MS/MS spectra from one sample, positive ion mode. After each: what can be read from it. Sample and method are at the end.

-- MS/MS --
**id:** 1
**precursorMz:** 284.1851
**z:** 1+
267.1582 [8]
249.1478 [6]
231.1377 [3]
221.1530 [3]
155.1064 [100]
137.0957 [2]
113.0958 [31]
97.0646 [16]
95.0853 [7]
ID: The ion is C15H26NO4+. (p = 1.00). It comes off at 450 s.
Fragment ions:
95.0853 C7H11+
97.0646 C6H9O+
113.0958 C7H13O+
155.1064 C9H15O2+
249.1478 C15H21O3+
267.1582 C15H23O4+

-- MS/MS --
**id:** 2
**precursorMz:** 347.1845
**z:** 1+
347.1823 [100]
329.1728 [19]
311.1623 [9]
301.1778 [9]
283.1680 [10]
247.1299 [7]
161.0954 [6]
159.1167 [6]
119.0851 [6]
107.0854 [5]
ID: No annotation. It comes off at 448 s.

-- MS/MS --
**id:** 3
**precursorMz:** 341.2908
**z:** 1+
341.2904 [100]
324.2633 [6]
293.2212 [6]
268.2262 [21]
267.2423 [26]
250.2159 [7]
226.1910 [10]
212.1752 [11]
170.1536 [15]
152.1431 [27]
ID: The ion is C18H37N4O2+. (p = 0.93). It comes off at 438 s.
Fragment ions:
152.1431 C10H18N+
170.1536 C10H20NO+
212.1752 C11H22N3O+
226.1910 C12H24N3O+
250.2159 C16H28NO+
267.2423 C16H31N2O+
268.2262 C16H30NO2+
324.2633 C18H34N3O2+
341.2904 C18H37N4O2+ precursor

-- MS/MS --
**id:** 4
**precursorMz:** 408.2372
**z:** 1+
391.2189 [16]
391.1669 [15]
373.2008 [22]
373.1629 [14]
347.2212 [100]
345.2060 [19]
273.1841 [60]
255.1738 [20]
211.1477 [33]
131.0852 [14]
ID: C22H34NO6+; most likely C22H30O6 as [M+NH4]+. No structure assigned. (p = 0.98). It comes off at 439 s.
Fragment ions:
131.0852 C10H11+
211.1477 C16H19+
255.1738 C18H23O+
273.1841 C18H25O2+
345.2060 C21H29O4+
347.2212 C21H31O4+
373.2008 C22H29O5+

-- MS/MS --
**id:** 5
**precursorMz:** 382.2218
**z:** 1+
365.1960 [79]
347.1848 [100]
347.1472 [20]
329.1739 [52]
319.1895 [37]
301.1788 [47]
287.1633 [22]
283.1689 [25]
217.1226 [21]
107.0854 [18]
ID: C20H32NO6+; most likely C20H28O6 as [M+NH4]+. No structure assigned. (p = 0.98). It comes off at 460 s.
Fragment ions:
107.0854 C8H11+
217.1226 C14H17O2+
283.1689 C19H23O2+
287.1633 C18H23O3+
301.1788 C19H25O3+
319.1895 C19H27O4+
329.1739 C20H25O4+
347.1848 C20H27O5+
365.1960 C20H29O6+

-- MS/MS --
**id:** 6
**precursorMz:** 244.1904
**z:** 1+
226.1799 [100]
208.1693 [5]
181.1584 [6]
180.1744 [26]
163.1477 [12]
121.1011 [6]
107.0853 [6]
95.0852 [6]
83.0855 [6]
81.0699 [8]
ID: C13H26NO3+; most likely C13H25NO3 as [M+H]+. No structure assigned. Likely class: Fatty Acyls. (p = 0.98). It comes off at 440 s.
Ranked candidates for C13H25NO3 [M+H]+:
13-amino-13-oxotridecanoic acid, NC(=O)CCCCCCCCCCCC(=O)O (in silico) 0.21
none of these 0.79
Fragment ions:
81.0699 C6H9+
83.0855 C6H11+
95.0852 C7H11+
107.0853 C8H11+
163.1477 C12H19+
180.1744 C12H22N+
181.1584 C12H21O+
208.1693 C13H22NO+
226.1799 C13H24NO2+

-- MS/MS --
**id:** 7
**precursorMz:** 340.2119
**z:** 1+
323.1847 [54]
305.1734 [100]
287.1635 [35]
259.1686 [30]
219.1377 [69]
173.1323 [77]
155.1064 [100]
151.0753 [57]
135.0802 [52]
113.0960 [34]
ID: C18H30NO5+; most likely C18H26O5 as [M+NH4]+. No structure assigned. (p = 0.97). It comes off at 465 s.
Fragment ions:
113.0960 C7H13O+
135.0802 C9H11O+
151.0753 C9H11O2+
155.1064 C9H15O2+
173.1323 C13H17+
219.1377 C14H19O2+
259.1686 C17H23O2+
287.1635 C18H23O3+
305.1734 C18H25O4+
323.1847 C18H27O5+

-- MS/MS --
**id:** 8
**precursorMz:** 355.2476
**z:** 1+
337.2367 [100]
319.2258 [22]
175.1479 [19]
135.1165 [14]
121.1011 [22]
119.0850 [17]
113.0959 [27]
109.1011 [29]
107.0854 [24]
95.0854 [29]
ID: The ion is C20H35O5+. (p = 1.00). It comes off at 454 s.
Fragment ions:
95.0854 C7H11+
107.0854 C8H11+
109.1011 C8H13+
113.0959 C7H13O+
119.0850 C9H11+
135.1165 C10H15+
175.1479 C13H19+
319.2258 C20H31O3+
337.2367 C20H33O4+

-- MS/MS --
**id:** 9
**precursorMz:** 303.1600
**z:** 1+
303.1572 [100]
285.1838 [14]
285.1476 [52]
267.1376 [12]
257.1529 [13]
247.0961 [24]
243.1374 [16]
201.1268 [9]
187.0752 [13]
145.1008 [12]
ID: The ion is C18H23O4+. (p = 1.00). It comes off at 452 s.
Fragment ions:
187.0752 C12H11O2+
201.1268 C14H17O+
243.1374 C16H19O2+
247.0961 C14H15O4+
257.1529 C17H21O2+
267.1376 C18H19O2+
285.1476 C18H21O3+
303.1572 C18H23O4+ precursor

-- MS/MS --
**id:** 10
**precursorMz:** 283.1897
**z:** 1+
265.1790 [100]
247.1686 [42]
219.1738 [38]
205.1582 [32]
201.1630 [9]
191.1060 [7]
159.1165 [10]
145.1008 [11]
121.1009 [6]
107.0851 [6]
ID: C16H27O4+; most likely C16H26O4 as [M+H]+. No structure assigned. (p = 0.98). It comes off at 456 s.
Fragment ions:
107.0851 C8H11+
201.1630 C15H21+
205.1582 C14H21O+
219.1738 C15H23O+
247.1686 C16H23O2+
265.1790 C16H25O3+

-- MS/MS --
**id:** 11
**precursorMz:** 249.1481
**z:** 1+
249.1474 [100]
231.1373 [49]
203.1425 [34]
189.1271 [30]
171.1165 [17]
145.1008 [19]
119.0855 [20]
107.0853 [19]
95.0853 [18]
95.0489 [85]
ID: The ion is C15H21O3+. Likely class: Prenol lipids. (p = 1.00). It comes off at 457 s.
Fragment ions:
95.0489 C6H7O+
95.0853 C7H11+
107.0853 C8H11+
119.0855 C9H11+
171.1165 C13H15+
189.1271 C13H17O+
203.1425 C14H19O+
231.1373 C15H19O2+
249.1474 C15H21O3+ precursor

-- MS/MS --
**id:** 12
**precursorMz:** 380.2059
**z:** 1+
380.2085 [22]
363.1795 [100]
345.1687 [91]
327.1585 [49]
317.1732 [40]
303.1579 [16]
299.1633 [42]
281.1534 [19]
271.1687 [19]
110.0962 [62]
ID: The ion is C20H30NO6+. (p = 1.00). It comes off at 431 s.
Fragment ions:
271.1687 C18H23O2+
281.1534 C19H21O2+
299.1633 C19H23O3+
303.1579 C18H23O4+
317.1732 C19H25O4+
327.1585 C20H23O4+
345.1687 C20H25O5+
363.1795 C20H27O6+
380.2085 C20H30NO6+ precursor

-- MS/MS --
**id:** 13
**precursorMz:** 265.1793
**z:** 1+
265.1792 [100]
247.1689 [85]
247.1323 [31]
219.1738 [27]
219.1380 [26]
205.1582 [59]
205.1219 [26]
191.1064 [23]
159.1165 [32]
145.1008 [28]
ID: The ion is C16H25O3+. (p = 0.99). It comes off at 456 s.
Fragment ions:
159.1165 C12H15+
191.1064 C12H15O2+
205.1219 C13H17O2+
205.1582 C14H21O+
219.1380 C14H19O2+
219.1738 C15H23O+
247.1689 C16H23O2+
265.1792 C16H25O3+ precursor

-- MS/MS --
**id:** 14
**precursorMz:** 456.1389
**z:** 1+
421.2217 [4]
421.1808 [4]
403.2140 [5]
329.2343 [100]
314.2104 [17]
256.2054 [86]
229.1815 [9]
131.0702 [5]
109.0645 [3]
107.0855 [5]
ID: Unassigned. It comes off at 446 s.

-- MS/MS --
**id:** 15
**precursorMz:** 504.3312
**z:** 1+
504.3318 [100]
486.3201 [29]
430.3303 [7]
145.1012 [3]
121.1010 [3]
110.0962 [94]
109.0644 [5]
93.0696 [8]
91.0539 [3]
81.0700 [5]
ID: The ion is C29H46NO6+. (p = 1.00). It comes off at 432 s.
Fragment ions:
81.0700 C6H9+
93.0696 C7H9+
109.0644 C7H9O+
110.0962 C7H12N+
430.3303 C27H44NO3+
486.3201 C29H44NO5+
504.3318 C29H46NO6+ precursor

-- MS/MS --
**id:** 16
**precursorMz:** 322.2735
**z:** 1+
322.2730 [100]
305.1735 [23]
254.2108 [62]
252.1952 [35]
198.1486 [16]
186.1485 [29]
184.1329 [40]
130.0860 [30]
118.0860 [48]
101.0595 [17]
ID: The ion is C20H36NO2+. (p = 0.91). It comes off at 436 s.
Fragment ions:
101.0595 C5H9O2+
118.0860 C5H12NO2+
130.0860 C6H12NO2+
184.1329 C10H18NO2+
186.1485 C10H20NO2+
198.1486 C11H20NO2+
252.1952 C15H26NO2+
254.2108 C15H28NO2+
322.2730 C20H36NO2+ precursor

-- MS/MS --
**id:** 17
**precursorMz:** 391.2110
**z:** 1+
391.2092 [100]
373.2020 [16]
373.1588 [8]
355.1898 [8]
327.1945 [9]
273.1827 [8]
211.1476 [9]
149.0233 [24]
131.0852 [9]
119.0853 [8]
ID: The ion is C22H31O6+. (p = 0.99). It comes off at 440 s.
Fragment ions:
119.0853 C9H11+
131.0852 C10H11+
149.0233 C8H5O3+
211.1476 C16H19+
327.1945 C21H27O3+
355.1898 C22H27O4+
373.2020 C22H29O5+
391.2092 C22H31O6+ precursor

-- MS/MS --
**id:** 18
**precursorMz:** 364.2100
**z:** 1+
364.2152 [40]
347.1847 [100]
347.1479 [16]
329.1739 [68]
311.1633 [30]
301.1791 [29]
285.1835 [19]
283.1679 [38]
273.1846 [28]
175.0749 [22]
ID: C20H30NO5+; most likely C20H26O5 as [M+NH4]+. No structure assigned. (p = 0.94). It comes off at 462 s.
Fragment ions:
175.0749 C11H11O2+
273.1846 C18H25O2+
283.1679 C19H23O2+
285.1835 C19H25O2+
301.1791 C19H25O3+
311.1633 C20H23O3+
329.1739 C20H25O4+
347.1847 C20H27O5+
364.2152 C20H30NO5+ precursor

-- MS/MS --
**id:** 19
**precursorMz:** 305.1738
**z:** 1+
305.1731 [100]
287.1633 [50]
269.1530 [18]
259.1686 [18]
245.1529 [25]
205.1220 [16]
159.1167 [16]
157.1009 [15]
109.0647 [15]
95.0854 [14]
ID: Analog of parthenolide (C=C1C(=O)OC2C1CCC(C)=CCCC1(C)OC21); mass difference +56.0262, +C3H4O. That gives C18H24O4 ([M+H]+). Treat the relationship as a lead only. It comes off at 459 s.
Fragment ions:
95.0854 C7H11+
109.0647 C7H9O+
157.1009 C12H13+
159.1167 C12H15+
245.1529 C16H21O2+
259.1686 C17H23O2+
269.1530 C18H21O2+
287.1633 C18H23O3+
305.1731 C18H25O4+ precursor

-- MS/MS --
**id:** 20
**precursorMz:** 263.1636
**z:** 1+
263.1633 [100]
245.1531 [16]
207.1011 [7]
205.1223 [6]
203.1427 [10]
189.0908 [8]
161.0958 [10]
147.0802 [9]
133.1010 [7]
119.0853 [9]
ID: Level 3: related to the [M+H]+ ion of parthenolide, C=C1C(=O)OC2C1CCC(C)=CCCC1(C)OC21, with +CH2 (+14.0157 Da). Formula C16H22O3, [M+H]+. Suggests one more CH2 (methylated form or homolog). The scaffold is a hypothesis. It comes off at 449 s.
Fragment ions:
119.0853 C9H11+
147.0802 C10H11O+
161.0958 C11H13O+
189.0908 C12H13O2+
203.1427 C14H19O+
205.1223 C13H17O2+
245.1531 C16H21O2+
263.1633 C16H23O3+ precursor

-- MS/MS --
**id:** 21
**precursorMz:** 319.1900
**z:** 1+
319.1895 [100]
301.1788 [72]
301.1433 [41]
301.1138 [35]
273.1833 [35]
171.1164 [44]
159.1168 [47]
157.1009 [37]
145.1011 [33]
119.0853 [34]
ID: The ion is C19H27O4+. (p = 1.00). It comes off at 444 s.
Fragment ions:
119.0853 C9H11+
157.1009 C12H13+
159.1168 C12H15+
171.1164 C13H15+
273.1833 C18H25O2+
301.1788 C19H25O3+
319.1895 C19H27O4+ precursor

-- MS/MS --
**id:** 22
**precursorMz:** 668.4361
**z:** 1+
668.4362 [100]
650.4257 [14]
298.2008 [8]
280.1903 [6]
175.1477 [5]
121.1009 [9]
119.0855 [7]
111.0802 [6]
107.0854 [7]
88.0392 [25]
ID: The ion is C36H62NO10+. (p = 0.99). It comes off at 458 s.
Fragment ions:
88.0392 C3H6NO2+
107.0854 C8H11+
111.0802 C7H11O+
119.0855 C9H11+
175.1477 C13H19+
280.1903 C16H26NO3+
298.2008 C16H28NO4+
650.4257 C36H60NO9+
668.4362 C36H62NO10+ precursor

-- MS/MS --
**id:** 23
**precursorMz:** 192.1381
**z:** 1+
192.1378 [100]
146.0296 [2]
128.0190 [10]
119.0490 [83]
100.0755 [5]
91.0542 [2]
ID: The ion is C12H18NO+. Likely class: Benzene and substituted derivatives. (p = 1.00). It comes off at 468 s.
Fragment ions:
100.0755 C5H10NO+
119.0490 C8H7O+
192.1378 C12H18NO+ precursor

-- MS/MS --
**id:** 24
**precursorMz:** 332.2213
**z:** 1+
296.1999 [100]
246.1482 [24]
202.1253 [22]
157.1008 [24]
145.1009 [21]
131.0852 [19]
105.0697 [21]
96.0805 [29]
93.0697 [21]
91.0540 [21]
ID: The ion is C20H30NO3+. (p = 1.00). It comes off at 457 s.
Fragment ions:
91.0540 C7H7+
93.0697 C7H9+
96.0805 C6H10N+
105.0697 C8H9+
131.0852 C10H11+
157.1008 C12H13+
246.1482 C15H20NO2+
296.1999 C20H26NO+

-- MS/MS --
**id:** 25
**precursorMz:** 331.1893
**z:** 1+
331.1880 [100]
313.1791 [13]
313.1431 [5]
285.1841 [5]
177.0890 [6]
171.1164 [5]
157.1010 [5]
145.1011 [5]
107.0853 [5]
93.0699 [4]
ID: The ion is C20H27O4+. (p = 1.00). It comes off at 442 s.
Fragment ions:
93.0699 C7H9+
107.0853 C8H11+
157.1010 C12H13+
171.1164 C13H15+
285.1841 C19H25O2+
313.1791 C20H25O3+
331.1880 C20H27O4+ precursor

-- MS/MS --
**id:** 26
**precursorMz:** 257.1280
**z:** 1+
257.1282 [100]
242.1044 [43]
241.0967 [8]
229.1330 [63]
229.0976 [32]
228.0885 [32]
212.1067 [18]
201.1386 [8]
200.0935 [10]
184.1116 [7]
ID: The ion is C15H17N2O2+. (p = 1.00). It comes off at 433 s.
Fragment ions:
184.1116 C13H14N+
200.0935 C12H12N2O+•
201.1386 C13H17N2+
212.1067 C14H14NO+
228.0885 C13H12N2O2+•
229.0976 C13H13N2O2+
229.1330 C14H17N2O+
241.0967 C14H13N2O2+
242.1044 C14H14N2O2+•
257.1282 C15H17N2O2+ precursor

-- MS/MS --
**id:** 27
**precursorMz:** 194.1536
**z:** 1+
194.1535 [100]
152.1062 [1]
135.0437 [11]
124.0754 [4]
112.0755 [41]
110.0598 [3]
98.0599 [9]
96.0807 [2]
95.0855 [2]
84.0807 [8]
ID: The ion is C12H20NO+. (p = 1.00). It comes off at 449 s.
Fragment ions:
84.0807 C5H10N+
96.0807 C6H10N+
98.0599 C5H8NO+
110.0598 C6H8NO+
112.0755 C6H10NO+
124.0754 C7H10NO+
194.1535 C12H20NO+ precursor

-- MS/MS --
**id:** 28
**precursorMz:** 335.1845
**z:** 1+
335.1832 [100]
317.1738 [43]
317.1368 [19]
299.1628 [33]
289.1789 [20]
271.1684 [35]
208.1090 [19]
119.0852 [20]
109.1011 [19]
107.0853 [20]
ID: The ion is C19H27O5+. (p = 1.00). It comes off at 433 s.
Fragment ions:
107.0853 C8H11+
109.1011 C8H13+
119.0852 C9H11+
208.1090 C12H16O3+•
271.1684 C18H23O2+
289.1789 C18H25O3+
299.1628 C19H23O3+
317.1738 C19H25O4+
335.1832 C19H27O5+ precursor

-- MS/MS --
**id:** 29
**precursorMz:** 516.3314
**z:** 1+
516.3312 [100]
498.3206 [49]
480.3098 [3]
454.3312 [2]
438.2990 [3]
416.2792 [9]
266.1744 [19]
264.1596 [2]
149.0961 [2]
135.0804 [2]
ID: The ion is C30H46NO6+. (p = 1.00). It comes off at 459 s.
Fragment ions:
135.0804 C9H11O+
149.0961 C10H13O+
264.1596 C15H22NO3+
266.1744 C15H24NO3+
416.2792 C25H38NO4+
438.2990 C28H40NO3+
454.3312 C29H44NO3+
480.3098 C30H42NO4+
498.3206 C30H44NO5+
516.3312 C30H46NO6+ precursor

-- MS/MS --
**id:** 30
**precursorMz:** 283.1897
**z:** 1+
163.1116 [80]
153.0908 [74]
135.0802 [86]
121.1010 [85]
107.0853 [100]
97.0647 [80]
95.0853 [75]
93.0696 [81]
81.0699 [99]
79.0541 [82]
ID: The ion is C16H27O4+. (p = 1.00). It comes off at 432 s.
Fragment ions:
79.0541 C6H7+
81.0699 C6H9+
93.0696 C7H9+
95.0853 C7H11+
97.0647 C6H9O+
107.0853 C8H11+
135.0802 C9H11O+
153.0908 C9H13O2+
163.1116 C11H15O+

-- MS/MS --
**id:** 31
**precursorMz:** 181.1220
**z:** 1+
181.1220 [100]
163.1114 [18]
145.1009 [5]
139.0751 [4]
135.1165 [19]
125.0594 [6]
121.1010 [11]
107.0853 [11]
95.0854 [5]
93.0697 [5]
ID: Putatively Dihydroactinidiolide (C11H16O2, [M+H]+): CC1(C)CCCC2(C)OC(=O)C=C12 No standard was run, so an isomer is possible. Compound class: Organoheterocyclic compounds / Benzofurans. It comes off at 469 s.
Fragment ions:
93.0697 C7H9+
95.0854 C7H11+
107.0853 C8H11+
125.0594 C7H9O2+
135.1165 C10H15+
139.0751 C8H11O2+
163.1114 C11H15O+
181.1220 C11H17O2+ precursor

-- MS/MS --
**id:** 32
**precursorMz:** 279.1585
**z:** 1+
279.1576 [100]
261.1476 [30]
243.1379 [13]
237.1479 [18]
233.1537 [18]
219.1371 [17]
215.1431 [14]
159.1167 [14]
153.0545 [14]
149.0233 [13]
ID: The ion is C16H23O4+. (p = 1.00). It comes off at 443 s.
Fragment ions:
149.0233 C8H5O3+
153.0545 C8H9O3+
159.1167 C12H15+
215.1431 C15H19O+
219.1371 C14H19O2+
233.1537 C15H21O2+
237.1479 C14H21O3+
243.1379 C16H19O2+
261.1476 C16H21O3+
279.1576 C16H23O4+ precursor

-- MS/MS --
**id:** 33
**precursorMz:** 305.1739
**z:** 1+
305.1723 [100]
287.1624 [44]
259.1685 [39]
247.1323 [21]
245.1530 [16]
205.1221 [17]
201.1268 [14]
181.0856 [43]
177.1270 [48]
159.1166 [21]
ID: Not annotated. It comes off at 453 s.

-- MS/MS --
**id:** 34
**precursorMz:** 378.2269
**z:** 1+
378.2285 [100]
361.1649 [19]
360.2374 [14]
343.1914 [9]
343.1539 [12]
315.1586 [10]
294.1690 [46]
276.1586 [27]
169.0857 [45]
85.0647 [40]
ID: The ion is C21H32NO5+. (p = 0.99). It comes off at 438 s.
Fragment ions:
85.0647 C5H9O+
169.0857 C9H13O3+
276.1586 C16H22NO3+
294.1690 C16H24NO4+
315.1586 C19H23O4+
378.2285 C21H32NO5+ precursor

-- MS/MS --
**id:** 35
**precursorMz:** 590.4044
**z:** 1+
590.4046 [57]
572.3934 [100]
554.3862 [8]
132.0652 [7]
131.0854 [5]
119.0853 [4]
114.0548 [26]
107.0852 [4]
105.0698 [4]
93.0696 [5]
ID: The ion is C34H56NO7+. (p = 1.00). It comes off at 450 s.
Fragment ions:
93.0696 C7H9+
105.0698 C8H9+
107.0852 C8H11+
114.0548 C5H8NO2+
119.0853 C9H11+
131.0854 C10H11+
132.0652 C5H10NO3+
572.3934 C34H54NO6+
590.4046 C34H56NO7+ precursor

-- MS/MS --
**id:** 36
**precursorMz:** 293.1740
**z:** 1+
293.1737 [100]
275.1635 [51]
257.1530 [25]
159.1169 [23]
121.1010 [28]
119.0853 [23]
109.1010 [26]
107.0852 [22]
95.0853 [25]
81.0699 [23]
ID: Formula C17H24O4 ([M+H]+), rings plus double bonds: 6. No structure assigned. It comes off at 443 s.
Fragment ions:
81.0699 C6H9+
95.0853 C7H11+
107.0852 C8H11+
109.1010 C8H13+
119.0853 C9H11+
159.1169 C12H15+
257.1530 C17H21O2+
275.1635 C17H23O3+
293.1737 C17H25O4+ precursor

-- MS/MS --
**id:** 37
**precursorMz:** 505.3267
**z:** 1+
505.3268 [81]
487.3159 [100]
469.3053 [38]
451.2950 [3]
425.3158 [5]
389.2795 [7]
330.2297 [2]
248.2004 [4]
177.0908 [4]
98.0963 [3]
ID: The ion is C28H45N2O6+. (p = 0.97). It comes off at 439 s.
Fragment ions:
389.2795 C23H37N2O3+
425.3158 C27H41N2O2+
469.3053 C28H41N2O4+
487.3159 C28H43N2O5+
505.3268 C28H45N2O6+ precursor

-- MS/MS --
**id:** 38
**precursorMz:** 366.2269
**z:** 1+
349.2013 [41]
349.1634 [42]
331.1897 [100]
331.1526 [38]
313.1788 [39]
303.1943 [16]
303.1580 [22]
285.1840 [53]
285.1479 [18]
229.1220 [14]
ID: C20H32NO5+; most likely C20H28O5 as [M+NH4]+. No structure assigned. (p = 0.97). It comes off at 458 s.
Fragment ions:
285.1479 C18H21O3+
285.1840 C19H25O2+
303.1580 C18H23O4+
303.1943 C19H27O3+
313.1788 C20H25O3+
331.1897 C20H27O4+
349.2013 C20H29O5+
